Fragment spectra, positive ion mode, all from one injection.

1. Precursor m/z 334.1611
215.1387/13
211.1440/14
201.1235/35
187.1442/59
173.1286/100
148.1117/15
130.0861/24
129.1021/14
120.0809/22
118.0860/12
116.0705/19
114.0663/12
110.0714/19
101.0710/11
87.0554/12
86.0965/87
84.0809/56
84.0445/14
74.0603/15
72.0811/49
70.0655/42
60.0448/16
Likely formula C13H23N3O7 ([M+H]+, ion C13H24N3O7+). Eluted at 31 s.
Peaks:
m/z 60.0448 C2H6NO+
m/z 70.0655 C4H8N+
m/z 72.0811 C4H10N+
m/z 74.0603 C3H8NO+
m/z 84.0445 C4H6NO+
m/z 84.0809 C5H10N+
m/z 86.0965 C5H12N+
m/z 87.0554 C3H7N2O+
m/z 101.0710 C4H9N2O+
m/z 110.0714 C5H8N3+
m/z 114.0663 C4H8N3O+
m/z 116.0705 C5H10NO2+
m/z 118.0860 C5H12NO2+
m/z 120.0809 C8H10N+
m/z 129.1021 C6H13N2O+
m/z 130.0861 C6H12NO2+
m/z 148.1117 C10H14N+ (C3H10N2O7 lost)
m/z 173.1286 C8H17N2O2+ (C5H7NO5 lost)
m/z 187.1442 C9H19N2O2+ (C4H5NO5 lost)
m/z 201.1235 C9H17N2O3+ (C4H7NO4 lost)
m/z 211.1440 C11H19N2O2+ (C2H5NO5 lost)
m/z 215.1387 C10H19N2O3+ (C3H5NO4 lost)

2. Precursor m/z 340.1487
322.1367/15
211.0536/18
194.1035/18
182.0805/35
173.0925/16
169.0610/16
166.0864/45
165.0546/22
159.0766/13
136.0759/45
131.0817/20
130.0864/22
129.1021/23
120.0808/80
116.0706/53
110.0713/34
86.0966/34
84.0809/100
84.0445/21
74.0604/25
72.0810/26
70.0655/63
Likely formula C15H21N3O6 ([M+H]+, ion C15H22N3O6+). Eluted at 32 s.
Peaks:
m/z 70.0655 C4H8N+
m/z 72.0810 C4H10N+
m/z 74.0604 C3H8NO+
m/z 84.0445 C4H6NO+
m/z 84.0809 C5H10N+
m/z 86.0966 C5H12N+
m/z 110.0713 C5H8N3+
m/z 116.0706 C5H10NO2+
m/z 120.0808 C8H10N+
m/z 129.1021 C6H13N2O+
m/z 130.0864 C6H12NO2+
m/z 131.0817 C5H11N2O2+
m/z 136.0759 C8H10NO+
m/z 159.0766 C6H11N2O3+ (C9H11NO3 lost)
m/z 165.0546 C9H9O3+ (C6H13N3O3 lost)
m/z 166.0864 C9H12NO2+ (C6H10N2O4 lost)
m/z 169.0610 C7H9N2O3+ (C8H13NO3 lost)
m/z 173.0925 C7H13N2O3+ (C8H9NO3 lost)
m/z 182.0805 C9H12NO3+ (C6H10N2O3 lost)
m/z 194.1035 C7H16NO5+ (C8H6N2O lost)

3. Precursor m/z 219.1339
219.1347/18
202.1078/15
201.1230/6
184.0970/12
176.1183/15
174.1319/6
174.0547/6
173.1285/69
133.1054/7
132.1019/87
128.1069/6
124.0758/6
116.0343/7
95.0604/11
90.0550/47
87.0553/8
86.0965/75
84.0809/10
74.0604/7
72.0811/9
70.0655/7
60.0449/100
C9H18N2O4, [M+H]+: Serylleucine or an isomer (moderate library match). CC(C)CC(NC(=O)C(N)CO)C(=O)O The isomer Ser-Ile (CCC(C)C(NC(=O)C(N)CO)C(=O)O) fits about as well. Compound class: Organic acids and derivatives / Carboxylic acids and derivatives. Eluted at 34 s.
Peaks:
m/z 60.0449 C2H6NO+ (C7H13NO3 lost)
m/z 70.0655 C4H8N+ (C5H11NO4 lost)
m/z 72.0811 C4H10N+ (C5H9NO4 lost)
m/z 86.0965 C5H12N+ (C4H7NO4 lost)
m/z 87.0553 C3H7N2O+ (C6H12O3 lost)
m/z 90.0550 C3H8NO2+ (C6H11NO2 lost)
m/z 128.1069 C7H14NO+ (C2H5NO3 lost)
m/z 132.1019 C6H14NO2+ (C3H5NO2 lost)
m/z 173.1285 C8H17N2O2+ (CH2O2 lost)
m/z 184.0970 C9H14NO3+ (H2O + NH3 lost)
m/z 201.1230 C9H17N2O3+ (H2O lost)
m/z 202.1078 C9H16NO4+ (NH3 lost)
m/z 219.1347 precursor

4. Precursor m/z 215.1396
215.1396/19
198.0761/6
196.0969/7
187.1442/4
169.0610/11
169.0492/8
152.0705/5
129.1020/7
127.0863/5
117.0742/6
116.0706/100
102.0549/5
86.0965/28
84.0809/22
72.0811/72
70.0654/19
Composition C10H19N2O3+; not identified further. May be an in-source fragment. Eluted at 35 s.
Peaks:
m/z 70.0654 C4H8N+ (C6H11NO3 lost)
m/z 72.0811 C4H10N+ (C6H9NO3 lost)
m/z 84.0809 C5H10N+ (C5H9NO3 lost)
m/z 86.0965 C5H12N+ (C5H7NO3 lost)
m/z 102.0549 C4H8NO2+ (C6H11NO lost)
m/z 116.0706 C5H10NO2+ (C5H9NO lost)
m/z 127.0863 C6H11N2O+ (C4H8O2 lost)
m/z 129.1020 C6H13N2O+ (C4H6O2 lost)
m/z 152.0705 C8H10NO2+ (C2H9NO lost)
m/z 187.1442 C9H19N2O2+ (CO lost)
m/z 215.1396 precursor

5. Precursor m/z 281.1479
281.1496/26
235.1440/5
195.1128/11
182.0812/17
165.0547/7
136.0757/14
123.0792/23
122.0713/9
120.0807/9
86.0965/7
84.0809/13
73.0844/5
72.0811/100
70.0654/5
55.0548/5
[M+H]+ of C14H20N2O4. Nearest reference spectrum Val-Tyr, CC(C)C(N)C(=O)NC(Cc1ccc(O)cc1)C(=O)O; the fit is partial, so an isomer is as likely. Class: Organic acids and derivatives > Carboxylic acids and derivatives. Eluted at 36 s.
Peaks:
m/z 55.0548 C4H7+
m/z 72.0811 C4H10N+
m/z 136.0757 C8H10NO+ (C6H11NO3 lost)
m/z 165.0547 C9H9O3+ (C5H12N2O lost)
m/z 182.0812 C9H12NO3+ (C5H9NO lost)
m/z 235.1440 C13H19N2O2+ (CH2O2 lost)
m/z 281.1496 precursor

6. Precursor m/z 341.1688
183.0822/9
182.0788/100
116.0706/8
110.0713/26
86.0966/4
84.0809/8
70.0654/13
Best formula C16H24N2O6 as [M+H]+; not identified further. Eluted at 37 s.
Peaks:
m/z 70.0654 C4H8N+
m/z 84.0809 C5H10N+
m/z 86.0966 C5H12N+
m/z 116.0706 C5H10NO2+

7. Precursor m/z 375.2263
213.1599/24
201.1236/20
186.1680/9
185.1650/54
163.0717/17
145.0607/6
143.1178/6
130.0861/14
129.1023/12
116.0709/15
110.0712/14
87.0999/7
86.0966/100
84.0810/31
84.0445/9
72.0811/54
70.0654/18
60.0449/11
Likely formula C16H30N4O6 ([M+H]+, ion C16H31N4O6+). Likely class: Polypeptides. Eluted at 39 s.
Peaks:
m/z 60.0449 C2H6NO+
m/z 70.0654 C4H8N+
m/z 72.0811 C4H10N+
m/z 84.0445 C4H6NO+
m/z 84.0810 C5H10N+
m/z 86.0966 C5H12N+
m/z 110.0712 C5H8N3+
m/z 116.0709 C5H10NO2+
m/z 129.1023 C6H13N2O+
m/z 130.0861 C6H12NO2+
m/z 143.1178 C7H15N2O+
m/z 145.0607 C5H9N2O3+
m/z 163.0717 C5H11N2O4+
m/z 185.1650 C10H21N2O+ (C6H10N2O5 lost)
m/z 201.1236 C9H17N2O3+ (C7H14N2O3 lost)
m/z 213.1599 C11H21N2O2+ (C5H10N2O4 lost)

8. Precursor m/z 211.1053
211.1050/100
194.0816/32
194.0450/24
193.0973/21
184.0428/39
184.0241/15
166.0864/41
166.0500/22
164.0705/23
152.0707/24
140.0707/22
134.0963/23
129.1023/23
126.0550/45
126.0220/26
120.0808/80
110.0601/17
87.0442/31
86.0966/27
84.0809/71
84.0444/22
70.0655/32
Likely formula C8H16N2O3 ([M+Na]+, ion C8H16N2NaO3+). This ion alone may not settle the call. Eluted at 39 s.
Peaks:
m/z 70.0655 C4H8N+ (C4H8NNaO3 lost)
m/z 84.0444 C4H6NO+ (C4H10NNaO2 lost)
m/z 84.0809 C5H10N+ (C3H6NNaO3 lost)
m/z 86.0966 C5H12N+ (C3H4NNaO3 lost)
m/z 87.0442 C4H7O2+ (C4H9N2NaO lost)
m/z 110.0601 C6H8NO+ (C2H8NNaO2 lost)
m/z 120.0808 C8H10N+ (H6NNaO3 lost)
m/z 126.0550 C6H8NO2+ (C2H8NNaO lost)
m/z 129.1023 C6H13N2O+ (C2H3NaO2 lost)
m/z 140.0707 C7H10NO2+ (CH6NNaO lost)
m/z 152.0707 C8H10NO2+ (H6NNaO lost)
m/z 211.1050 precursor

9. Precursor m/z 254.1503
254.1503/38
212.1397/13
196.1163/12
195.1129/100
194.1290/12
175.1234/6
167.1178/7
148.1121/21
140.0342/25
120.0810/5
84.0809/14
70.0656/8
Best ion formula, uncertain: C12H20N3O3+. Eluted at 45 s.
Peaks:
m/z 70.0656 C4H8N+ (C8H12N2O3 lost)
m/z 84.0809 C5H10N+ (C7H10N2O3 lost)
m/z 120.0810 C8H10N+ (C4H10N2O3 lost)
m/z 140.0342 C6H6NO3+ (C6H14N2 lost)
m/z 148.1121 C10H14N+ (C2H6N2O3 lost)
m/z 167.1178 C9H15N2O+ (C3H5NO2 lost)
m/z 175.1234 C11H15N2+ (CH5NO3 lost)
m/z 194.1290 C10H16N3O+ (C2H4O2 lost)
m/z 195.1129 C10H15N2O2+ (C2H5NO lost)
m/z 212.1397 C10H18N3O2+ (C2H2O lost)
m/z 254.1503 precursor

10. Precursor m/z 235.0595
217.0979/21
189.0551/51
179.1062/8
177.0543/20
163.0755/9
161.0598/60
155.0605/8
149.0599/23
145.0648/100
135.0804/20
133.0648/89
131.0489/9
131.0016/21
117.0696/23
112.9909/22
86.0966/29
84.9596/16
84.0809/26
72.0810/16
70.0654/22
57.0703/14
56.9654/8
C12H11O5+ fits the precursor and fragments; [M+H]+ of C12H10O5. Structure not assigned. Eluted at 48 s.
Peaks:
m/z 117.0696 C9H9+ (C3H2O5 lost)
m/z 131.0489 C9H7O+ (C3H4O4 lost)
m/z 133.0648 C9H9O+ (C3H2O4 lost)
m/z 135.0804 C9H11O+ (C3O4 lost)
m/z 145.0648 C10H9O+ (C2H2O4 lost)
m/z 149.0599 C9H9O2+ (C3H2O3 lost)
m/z 161.0598 C10H9O2+ (C2H2O3 lost)
m/z 163.0755 C10H11O2+ (C2O3 lost)
m/z 177.0543 C10H9O3+ (C2H2O2 lost)
m/z 189.0551 C11H9O3+ (CH2O2 lost)

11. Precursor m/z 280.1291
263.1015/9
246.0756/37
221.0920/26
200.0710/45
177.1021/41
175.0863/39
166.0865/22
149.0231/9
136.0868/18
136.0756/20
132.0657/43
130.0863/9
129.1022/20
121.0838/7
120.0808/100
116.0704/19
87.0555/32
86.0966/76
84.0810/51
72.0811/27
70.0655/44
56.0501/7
Tentative: asparaginyl-phenylalanine (C13H17N3O4, [M+H]+), C(=O)(O)C(Cc1ccccc1)NC(=O)C(N)CC(N)=O, or a close isomer. Eluted at 52 s.
Peaks:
m/z 70.0655 C4H8N+
m/z 72.0811 C4H10N+
m/z 84.0810 C5H10N+ (C8H8N2O4 lost)
m/z 86.0966 C5H12N+ (C8H6N2O4 lost)
m/z 87.0555 C3H7N2O+ (C10H11NO3 lost)
m/z 120.0808 C8H10N+ (C5H8N2O4 lost)
m/z 130.0863 C6H12NO2+ (C7H6N2O2 lost)
m/z 136.0868 C7H10N3+ (C6H8O4 lost)
m/z 149.0231 C8H5O3+ (C5H13N3O lost)
m/z 166.0865 C9H12NO2+ (C4H6N2O2 lost)
m/z 175.0863 C10H11N2O+ (C3H7NO3 lost)
m/z 177.1021 C10H13N2O+ (C3H5NO3 lost)
m/z 200.0710 C12H10NO2+ (CH8N2O2 lost)
m/z 221.0920 C11H13N2O3+ (C2H5NO lost)
m/z 263.1015 C13H15N2O4+ (NH3 lost)

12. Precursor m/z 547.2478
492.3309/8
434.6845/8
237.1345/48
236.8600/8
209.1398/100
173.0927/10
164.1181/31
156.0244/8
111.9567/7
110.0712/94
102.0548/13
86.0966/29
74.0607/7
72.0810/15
Likely formula C25H34N6O8 ([M+H]+, ion C25H35N6O8+). Likely class: Polypeptides. Eluted at 52 s.
Peaks:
m/z 72.0810 C4H10N+
m/z 74.0607 C3H8NO+
m/z 86.0966 C5H12N+
m/z 102.0548 C4H8NO2+
m/z 110.0712 C5H8N3+
m/z 164.1181 C9H14N3+
m/z 173.0927 C7H13N2O3+
Possible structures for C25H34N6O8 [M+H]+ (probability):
CC(C)C(NC(=O)C(N)Cc1cnc[nH]1)C(=O)NC(CCC(=O)O)C(=O)NC(Cc1ccc(O)cc1)C(=O)O (in silico) (22%)
not listed (78%)

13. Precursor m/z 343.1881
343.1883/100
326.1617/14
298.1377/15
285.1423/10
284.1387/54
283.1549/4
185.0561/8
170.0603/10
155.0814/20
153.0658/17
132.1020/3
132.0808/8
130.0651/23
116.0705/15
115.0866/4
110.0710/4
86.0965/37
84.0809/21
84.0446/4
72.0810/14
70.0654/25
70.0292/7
Likely formula C17H22N6O2 ([M+H]+, ion C17H23N6O2+). Eluted at 59 s.
Peaks:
m/z 70.0292 C3H4NO+
m/z 70.0654 C4H8N+
m/z 72.0810 C4H10N+
m/z 84.0446 C4H6NO+
m/z 84.0809 C5H10N+
m/z 86.0965 C5H12N+
m/z 110.0710 C5H8N3+
m/z 115.0866 C5H11N2O+
m/z 116.0705 C5H10NO2+
m/z 130.0651 C9H8N+
m/z 132.0808 C9H10N+
m/z 132.1020 C6H14NO2+
m/z 153.0658 C7H9N2O2+ (C10H14N4 lost)
m/z 155.0814 C7H11N2O2+ (C10H12N4 lost)
m/z 170.0603 C11H8NO+ (C6H15N5O lost)
m/z 185.0561 C8H5N6+ (C9H18O2 lost)
m/z 283.1549 C16H19N4O+ (CH4N2O lost)
m/z 284.1387 C16H18N3O2+ (CH5N3 lost)
m/z 326.1617 C17H20N5O2+ (NH3 lost)
m/z 343.1883 precursor
Possible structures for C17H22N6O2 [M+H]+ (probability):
NC(N)=NCCCC1NC(=O)C(Cc2c[nH]c3ccccc23)NC1=O (50%)
not listed (50%)

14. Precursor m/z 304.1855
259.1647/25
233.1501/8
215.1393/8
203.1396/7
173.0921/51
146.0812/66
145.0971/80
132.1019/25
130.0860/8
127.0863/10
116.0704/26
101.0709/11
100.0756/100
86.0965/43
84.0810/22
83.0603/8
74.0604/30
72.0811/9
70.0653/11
Likely formula C13H25N3O5 ([M+H]+, ion C13H26N3O5+). Eluted at 62 s.
Peaks:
m/z 70.0653 C4H8N+
m/z 72.0811 C4H10N+
m/z 74.0604 C3H8NO+
m/z 83.0603 C4H7N2+
m/z 84.0810 C5H10N+
m/z 86.0965 C5H12N+
m/z 100.0756 C5H10NO+
m/z 101.0709 C4H9N2O+
m/z 116.0704 C5H10NO2+ (C8H16N2O3 lost)
m/z 127.0863 C6H11N2O+ (C7H15NO4 lost)
m/z 130.0860 C6H12NO2+ (C7H14N2O3 lost)
m/z 132.1019 C6H14NO2+ (C7H12N2O3 lost)
m/z 145.0971 C6H13N2O2+ (C7H13NO3 lost)
m/z 146.0812 C6H12NO3+ (C7H14N2O2 lost)
m/z 173.0921 C7H13N2O3+ (C6H13NO2 lost)
m/z 203.1396 C9H19N2O3+ (C4H7NO2 lost)
m/z 215.1393 C10H19N2O3+ (C3H7NO2 lost)
m/z 233.1501 C10H21N2O4+ (C3H5NO lost)
m/z 259.1647 C12H23N2O4+ (CH3NO lost)

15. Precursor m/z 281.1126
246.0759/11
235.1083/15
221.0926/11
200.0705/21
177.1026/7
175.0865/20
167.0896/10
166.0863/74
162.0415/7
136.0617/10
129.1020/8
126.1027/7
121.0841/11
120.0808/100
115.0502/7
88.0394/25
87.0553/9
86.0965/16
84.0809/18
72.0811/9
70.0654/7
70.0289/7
[M+H]+ of C13H16N2O5. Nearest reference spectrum Asp-Phe, NC(CC(=O)O)C(=O)NC(Cc1ccccc1)C(=O)O; the fit is partial, so an isomer is as likely. Belongs to Organic acids and derivatives / Carboxylic acids and derivatives. Eluted at 64 s.
Peaks:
m/z 70.0289 C3H4NO+
m/z 88.0394 C3H6NO2+ (C10H11NO3 lost)
m/z 120.0808 C8H10N+ (C5H7NO5 lost)
m/z 166.0863 C9H12NO2+ (C4H5NO3 lost)
m/z 175.0865 C10H11N2O+ (C3H6O4 lost)
m/z 200.0705 C12H10NO2+ (CH7NO3 lost)
m/z 221.0926 C11H13N2O3+ (C2H4O2 lost)
m/z 235.1083 C12H15N2O3+ (CH2O2 lost)
m/z 246.0759 C13H12NO4+ (H2O + NH3 lost)

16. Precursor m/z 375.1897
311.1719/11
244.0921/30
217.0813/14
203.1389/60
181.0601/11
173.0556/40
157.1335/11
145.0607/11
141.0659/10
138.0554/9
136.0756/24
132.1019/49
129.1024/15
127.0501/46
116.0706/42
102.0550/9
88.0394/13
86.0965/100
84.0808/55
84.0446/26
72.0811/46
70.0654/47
Likely formula C15H26N4O7 ([M+H]+, ion C15H27N4O7+). Eluted at 67 s.
Peaks:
m/z 70.0654 C4H8N+
m/z 72.0811 C4H10N+
m/z 84.0446 C4H6NO+
m/z 84.0808 C5H10N+
m/z 86.0965 C5H12N+
m/z 88.0394 C3H6NO2+
m/z 102.0550 C4H8NO2+
m/z 116.0706 C5H10NO2+
m/z 127.0501 C5H7N2O2+
m/z 129.1024 C6H13N2O+
m/z 132.1019 C6H14NO2+
m/z 136.0756 C8H10NO+
m/z 138.0554 C7H8NO2+
m/z 141.0659 C6H9N2O2+
m/z 145.0607 C5H9N2O3+
m/z 157.1335 C8H17N2O+
m/z 173.0556 C6H9N2O4+
m/z 181.0601 C8H9N2O3+ (C7H18N2O4 lost)
m/z 203.1389 C9H19N2O3+ (C6H8N2O4 lost)
m/z 217.0813 C8H13N2O5+ (C7H14N2O2 lost)
m/z 244.0921 C9H14N3O5+ (C6H13NO2 lost)
m/z 311.1719 C14H23N4O4+ (CH2O2 + H2O lost)

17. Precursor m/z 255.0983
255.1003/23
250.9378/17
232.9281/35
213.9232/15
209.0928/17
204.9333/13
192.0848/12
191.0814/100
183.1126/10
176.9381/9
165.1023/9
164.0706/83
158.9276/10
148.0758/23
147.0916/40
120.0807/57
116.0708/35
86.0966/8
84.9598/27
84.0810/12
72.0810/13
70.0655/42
Composition C11H15N2O5+; not identified further. Likely class: Carboxylic acids and derivatives. Eluted at 68 s.
Peaks:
m/z 70.0655 C4H8N+ (C7H7NO5 lost)
m/z 72.0810 C4H10N+ (C7H5NO5 lost)
m/z 84.0810 C5H10N+ (C6H5NO5 lost)
m/z 86.0966 C5H12N+ (C6H3NO5 lost)
m/z 116.0708 C5H10NO2+ (C6H5NO3 lost)
m/z 120.0807 C8H10N+ (C3H5NO5 lost)
m/z 147.0916 C9H11N2+ (C2H4O5 lost)
m/z 148.0758 C9H10NO+ (C2H5NO4 lost)
m/z 164.0706 C9H10NO2+ (C2H5NO3 lost)
m/z 165.1023 C9H13N2O+ (C2H2O4 lost)
m/z 183.1126 C9H15N2O2+ (C2O3 lost)
m/z 191.0814 C10H11N2O2+ (CH2O2 + H2O lost)
m/z 209.0928 C10H13N2O3+ (CH2O2 lost)
m/z 255.1003 precursor

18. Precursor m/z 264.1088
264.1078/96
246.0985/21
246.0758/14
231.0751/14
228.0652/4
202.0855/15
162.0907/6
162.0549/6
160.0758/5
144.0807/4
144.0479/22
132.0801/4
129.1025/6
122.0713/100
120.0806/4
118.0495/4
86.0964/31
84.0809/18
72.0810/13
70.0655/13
Best ion formula, uncertain: C11H14N5O3+. Eluted at 72 s.
Peaks:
m/z 70.0655 C4H8N+ (C7H6N4O3 lost)
m/z 72.0810 C4H10N+ (C7H4N4O3 lost)
m/z 84.0809 C5H10N+ (C6H4N4O3 lost)
m/z 118.0495 C4H8NO3+ (C7H6N4 lost)
m/z 120.0806 C8H10N+ (C3H4N4O3 lost)
m/z 122.0713 C6H8N3+ (C5H6N2O3 lost)
m/z 132.0801 C9H10N+ (C2H4N4O3 lost)
m/z 162.0549 C9H8NO2+ (C2H6N4O lost)
m/z 202.0855 C10H10N4O+•
m/z 231.0751 C10H9N5O2+•
m/z 246.0758 C11H10N4O3+•
m/z 246.0985 C11H12N5O2+ (H2O lost)
m/z 264.1078 precursor

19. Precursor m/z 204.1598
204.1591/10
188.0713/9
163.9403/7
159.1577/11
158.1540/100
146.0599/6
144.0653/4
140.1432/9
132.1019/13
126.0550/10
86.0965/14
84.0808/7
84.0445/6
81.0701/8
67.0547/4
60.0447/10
Likely formula C10H21NO3 ([M+H]+, ion C10H22NO3+). Likely class: Carboxylic acids and derivatives. Eluted at 74 s.
Peaks:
m/z 60.0447 C2H6NO+ (C8H16O2 lost)
m/z 67.0547 C5H7+ (C5H15NO3 lost)
m/z 81.0701 C6H9+ (C4H13NO3 lost)
m/z 84.0445 C4H6NO+ (C6H16O2 lost)
m/z 84.0808 C5H10N+ (C5H12O3 lost)
m/z 86.0965 C5H12N+ (C5H10O3 lost)
m/z 132.1019 C6H14NO2+ (C4H8O lost)
m/z 140.1432 C9H18N+ (CH2O2 + H2O lost)
m/z 158.1540 C9H20NO+ (CH2O2 lost)
m/z 204.1591 precursor
Possible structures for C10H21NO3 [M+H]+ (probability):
NC(CCCCCCCCO)C(=O)O (in silico) (16%)
2-amino-3-hydroxydecanoic acid, CCCCCCCC(O)C(N)C(=O)O (5%)
not listed (79%)

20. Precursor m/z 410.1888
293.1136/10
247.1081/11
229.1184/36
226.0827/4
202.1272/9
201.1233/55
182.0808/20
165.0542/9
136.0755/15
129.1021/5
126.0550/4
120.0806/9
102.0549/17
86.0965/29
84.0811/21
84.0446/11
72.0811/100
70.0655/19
Likely formula C19H27N3O7 ([M+H]+, ion C19H28N3O7+). Likely class: Polypeptides. Eluted at 84 s.
Peaks:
m/z 70.0655 C4H8N+
m/z 72.0811 C4H10N+
m/z 84.0446 C4H6NO+
m/z 84.0811 C5H10N+
m/z 86.0965 C5H12N+
m/z 102.0549 C4H8NO2+
m/z 120.0806 C8H10N+
m/z 126.0550 C6H8NO2+
m/z 129.1021 C6H13N2O+
m/z 136.0755 C8H10NO+
m/z 165.0542 C9H9O3+
m/z 182.0808 C9H12NO3+
m/z 201.1233 C9H17N2O3+
m/z 226.0827 C9H12N3O4+ (C10H16O3 lost)
m/z 229.1184 C10H17N2O4+ (C9H11NO3 lost)
m/z 247.1081 C13H15N2O3+ (C6H13NO4 lost)
m/z 293.1136 C14H17N2O5+ (C5H11NO2 lost)
Possible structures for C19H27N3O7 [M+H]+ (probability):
Val-Glu-Tyr, CC(C)C(N)C(=O)NC(CCC(=O)O)C(=O)NC(Cc1ccc(O)cc1)C(=O)O (48%)
Glu-Val-Tyr, CC(C)C(NC(=O)C(N)CCC(=O)O)C(=O)NC(Cc1ccc(O)cc1)C(=O)O (8%)
not listed (44%)

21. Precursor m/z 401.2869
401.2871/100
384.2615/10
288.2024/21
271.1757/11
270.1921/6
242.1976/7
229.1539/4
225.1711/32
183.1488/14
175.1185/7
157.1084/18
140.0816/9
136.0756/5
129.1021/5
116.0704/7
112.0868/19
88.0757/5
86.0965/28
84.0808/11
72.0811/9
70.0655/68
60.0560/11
Likely formula C18H36N6O4 ([M+H]+, ion C18H37N6O4+). Likely class: Polypeptides. Eluted at 94 s.
Peaks:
m/z 70.0655 C4H8N+
m/z 72.0811 C4H10N+
m/z 84.0808 C5H10N+
m/z 86.0965 C5H12N+
m/z 88.0757 C4H10NO+
m/z 112.0868 C5H10N3+
m/z 116.0704 C5H10NO2+
m/z 129.1021 C6H13N2O+
m/z 136.0756 C8H10NO+
m/z 140.0816 C6H10N3O+
m/z 157.1084 C6H13N4O+
m/z 175.1185 C6H15N4O2+
m/z 183.1488 C10H19N2O+
m/z 225.1711 C11H21N4O+ (C7H16N2O3 lost)
m/z 229.1539 C11H21N2O3+ (C7H16N4O lost)
m/z 242.1976 C11H24N5O+ (C7H13NO3 lost)
m/z 270.1921 C12H24N5O2+ (C6H13NO2 lost)
m/z 271.1757 C12H23N4O3+ (C6H14N2O lost)
m/z 288.2024 C12H26N5O3+ (C6H11NO lost)
m/z 384.2615 C18H34N5O4+ (NH3 lost)
m/z 401.2871 precursor
Possible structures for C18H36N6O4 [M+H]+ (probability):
Arg-Ile-Ile, CCC(C)C(NC(=O)C(NC(=O)C(N)CCCN=C(N)N)C(C)CC)C(=O)O (8%)
Arg-Ile-Leu, CCC(C)C(NC(=O)C(N)CCCN=C(N)N)C(=O)NC(CC(C)C)C(=O)O (4%)
Arg-Leu-Ile, CCC(C)C(NC(=O)C(CC(C)C)NC(=O)C(N)CCCN=C(N)N)C(=O)O (4%)
not listed (84%)

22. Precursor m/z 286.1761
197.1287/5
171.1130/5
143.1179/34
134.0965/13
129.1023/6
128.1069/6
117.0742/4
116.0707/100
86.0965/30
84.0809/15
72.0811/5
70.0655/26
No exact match. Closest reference: Valylproline, CC(C)C(N)C(=O)N1CCCC1C(=O)O ([M+H]+ 215.1390), shifted by +71.0371 (+C3H5NO). 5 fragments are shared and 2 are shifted. Likely C13H23N3O4, observed as [M+H]+. The formula is firmer than the structure. Eluted at 101 s.
Peaks:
m/z 70.0655 C4H8N+
m/z 72.0811 C4H10N+
m/z 84.0809 C5H10N+
m/z 86.0965 C5H12N+
m/z 116.0707 C5H10NO2+ (C8H14N2O2 lost)
m/z 129.1023 C6H13N2O+ (C7H11NO3 lost)
m/z 143.1179 C7H15N2O+ (C6H9NO3 lost)

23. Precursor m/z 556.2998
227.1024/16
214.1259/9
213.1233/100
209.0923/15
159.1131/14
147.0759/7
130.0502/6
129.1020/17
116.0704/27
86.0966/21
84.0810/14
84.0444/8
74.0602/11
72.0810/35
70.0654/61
Likely formula C25H41N5O9 ([M+H]+, ion C25H42N5O9+). Eluted at 112 s.
Peaks:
m/z 70.0654 C4H8N+
m/z 72.0810 C4H10N+
m/z 74.0602 C3H8NO+
m/z 84.0444 C4H6NO+
m/z 84.0810 C5H10N+
m/z 86.0966 C5H12N+
m/z 116.0704 C5H10NO2+
m/z 129.1020 C6H13N2O+
m/z 130.0502 C5H8NO3+
m/z 147.0759 C5H11N2O3+
m/z 159.1131 C7H15N2O2+
m/z 209.0923 C10H13N2O3+
m/z 213.1233 C10H17N2O3+
m/z 227.1024 C10H15N2O4+
Possible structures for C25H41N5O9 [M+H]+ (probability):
CC(=O)NC(C(=O)NC(C(=O)NC(C(=O)N1CCCC1C(=O)N1CCCC1C(=O)O)C(C)C)C(C)O)C(C)O (in silico) (20%)
not listed (80%)

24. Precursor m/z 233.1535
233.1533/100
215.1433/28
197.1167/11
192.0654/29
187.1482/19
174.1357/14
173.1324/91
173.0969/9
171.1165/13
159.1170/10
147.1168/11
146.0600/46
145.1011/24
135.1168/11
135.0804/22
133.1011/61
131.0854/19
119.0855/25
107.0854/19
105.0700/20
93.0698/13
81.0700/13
Composition C15H21O2+; not identified further. Eluted at 118 s.
Peaks:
m/z 81.0700 C6H9+ (C9H12O2 lost)
m/z 93.0698 C7H9+ (C8H12O2 lost)
m/z 105.0700 C8H9+ (C7H12O2 lost)
m/z 107.0854 C8H11+ (C7H10O2 lost)
m/z 119.0855 C9H11+ (C6H10O2 lost)
m/z 131.0854 C10H11+ (C5H10O2 lost)
m/z 133.1011 C10H13+ (C5H8O2 lost)
m/z 135.0804 C9H11O+ (C6H10O lost)
m/z 135.1168 C10H15+ (C5H6O2 lost)
m/z 145.1011 C11H13+ (C4H8O2 lost)
m/z 147.1168 C11H15+ (C4H6O2 lost)
m/z 159.1170 C12H15+ (C3H6O2 lost)
m/z 171.1165 C13H15+ (C2H6O2 lost)
m/z 173.0969 C12H13O+ (C3H8O lost)
m/z 173.1324 C13H17+ (C2H4O2 lost)
m/z 187.1482 C14H19+ (CH2O2 lost)
m/z 215.1433 C15H19O+ (H2O lost)
m/z 233.1533 precursor

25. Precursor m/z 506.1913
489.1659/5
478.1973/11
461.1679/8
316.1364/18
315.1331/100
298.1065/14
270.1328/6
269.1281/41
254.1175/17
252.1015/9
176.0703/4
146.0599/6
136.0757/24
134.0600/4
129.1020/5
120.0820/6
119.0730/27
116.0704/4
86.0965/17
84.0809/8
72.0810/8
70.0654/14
Likely formula C27H27N3O7 ([M+H]+, ion C27H28N3O7+). Likely class: Carboxylic acids and derivatives. Eluted at 119 s.
Peaks:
m/z 70.0654 C4H8N+
m/z 72.0810 C4H10N+
m/z 84.0809 C5H10N+
m/z 86.0965 C5H12N+
m/z 116.0704 C5H10NO2+
m/z 119.0730 C8H9N+•
m/z 129.1020 C6H13N2O+
m/z 134.0600 C8H8NO+
m/z 136.0757 C8H10NO+
m/z 146.0599 C9H8NO+
m/z 176.0703 C10H10NO2+
m/z 252.1015 C16H14NO2+
m/z 254.1175 C16H16NO2+
m/z 269.1281 C16H17N2O2+
m/z 298.1065 C17H16NO4+
m/z 315.1331 C17H19N2O4+ (C10H9NO3 lost)
m/z 461.1679 C26H25N2O6+ (CH3NO lost)
m/z 478.1973 C26H28N3O6+ (CO lost)
m/z 489.1659 C27H25N2O7+ (NH3 lost)
Possible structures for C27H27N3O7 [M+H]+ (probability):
NC1Cc2ccc(O)c(c2)Oc2ccc(cc2)CC(C(=O)O)NC(=O)C(Cc2ccc(O)cc2)NC1=O (in silico) (14%)
NC1Cc2ccc(cc2)Oc2cc(ccc2O)CC(C(=O)O)N=C(O)C(Cc2ccc(O)cc2)N=C1O (in silico) (3%)
not listed (83%)

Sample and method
Species: Mus musculus
Instrument: Q Exactive
Preparation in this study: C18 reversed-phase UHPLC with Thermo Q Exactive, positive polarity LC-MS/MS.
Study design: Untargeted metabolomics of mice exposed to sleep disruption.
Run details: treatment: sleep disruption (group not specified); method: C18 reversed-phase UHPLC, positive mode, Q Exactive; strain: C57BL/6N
Project: ONR MouseStudy
